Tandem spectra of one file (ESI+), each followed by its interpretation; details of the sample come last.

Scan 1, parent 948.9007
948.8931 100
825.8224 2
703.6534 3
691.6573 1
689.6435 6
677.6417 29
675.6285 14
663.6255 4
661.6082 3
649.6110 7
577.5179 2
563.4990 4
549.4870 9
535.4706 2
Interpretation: Lipid: TG 57:1 (C60H114O6, [M+NH4]+). Retention 683 s.
Peak assignments: 535.4706: C34H63O4+; 549.4870: C35H65O4+; 577.5179: C37H69O4+; 649.6110: C42H81O4+; 663.6255: C43H83O4+; 675.6285: C44H83O4+; 677.6417: C44H85O4+; 689.6435: C45H85O4+; 691.6573: C45H87O4+; 948.8931: C60H118NO6+ precursor

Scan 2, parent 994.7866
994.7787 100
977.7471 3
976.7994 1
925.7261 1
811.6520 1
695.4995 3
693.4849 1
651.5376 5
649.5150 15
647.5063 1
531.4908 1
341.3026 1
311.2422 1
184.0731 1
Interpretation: Precursor ion composition C65H104NO6+; no structure assigned. Retention 603 s.
Peak assignments: 647.5063: C43H67O4+; 651.5376: C43H71O4+; 693.4849: C47H65O4+; 925.7261: C61H97O6+ loss of C4H7N; 994.7787: C65H104NO6+ precursor

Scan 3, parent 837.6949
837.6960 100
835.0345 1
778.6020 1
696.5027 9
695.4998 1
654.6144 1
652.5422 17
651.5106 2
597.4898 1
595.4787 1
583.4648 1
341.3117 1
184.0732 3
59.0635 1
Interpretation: Ion formula probably C52H94NaO6+. Retention 607 s.
Peak assignments: 184.0732: C9H12O4+•; 652.5422: C41H73NaO4+•; 837.6960: C52H94NaO6+ precursor

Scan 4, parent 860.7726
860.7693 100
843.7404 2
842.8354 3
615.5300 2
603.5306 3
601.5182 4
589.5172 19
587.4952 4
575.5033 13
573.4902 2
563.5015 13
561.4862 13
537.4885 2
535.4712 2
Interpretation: The ion is C54H102NO6+. Class: Glycerolipids. Confidence 1.00. Retention 619 s.
Peak assignments: 535.4712: C34H63O4+; 537.4885: C34H65O4+; 561.4862: C36H65O4+; 563.5015: C36H67O4+; 573.4902: C37H65O4+; 575.5033: C37H67O4+; 587.4952: C37H65NO4+•; 589.5172: C38H69O4+; 601.5182: C39H69O4+; 843.7404: C54H99O6+ loss of NH3; 860.7693: C54H102NO6+ precursor

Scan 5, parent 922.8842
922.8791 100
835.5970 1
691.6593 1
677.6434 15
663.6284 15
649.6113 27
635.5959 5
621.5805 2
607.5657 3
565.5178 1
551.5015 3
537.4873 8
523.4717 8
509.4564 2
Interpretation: [M+NH4]+ of TG 55:0, C58H112O6 (rule-based lipid annotation). Retention 680 s.
Peak assignments: 509.4564: C32H61O4+; 523.4717: C33H63O4+; 537.4873: C34H65O4+; 551.5015: C35H67O4+; 607.5657: C39H75O4+; 621.5805: C40H77O4+; 635.5959: C41H79O4+; 649.6113: C42H81O4+; 663.6284: C43H83O4+; 677.6434: C44H85O4+; 691.6593: C45H87O4+; 922.8791: C58H116NO6+ precursor

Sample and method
Organism: Mus musculus
This injection: enos background: +/+; health: diabetic; material: retina; genotype: db/db
Study: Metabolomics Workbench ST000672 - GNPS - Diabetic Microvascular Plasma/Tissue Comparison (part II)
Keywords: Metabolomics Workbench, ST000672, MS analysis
